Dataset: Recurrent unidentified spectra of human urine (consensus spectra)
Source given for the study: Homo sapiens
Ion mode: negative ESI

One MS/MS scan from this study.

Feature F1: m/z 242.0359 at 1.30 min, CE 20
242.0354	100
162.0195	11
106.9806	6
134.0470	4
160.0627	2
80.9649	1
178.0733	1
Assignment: Best formula C7H9N5O3S as [M-H]-; not identified further.
Peak assignments: 242.0354 = C7H8N5O3S- (precursor); 178.0733 = C7H8N5O- (O2S lost); 160.0627 = C7H6N5- (H2O3S lost); 134.0470 = C5H4N5-; 106.9806 = C2H3O3S-; 80.9649 = HO3S-
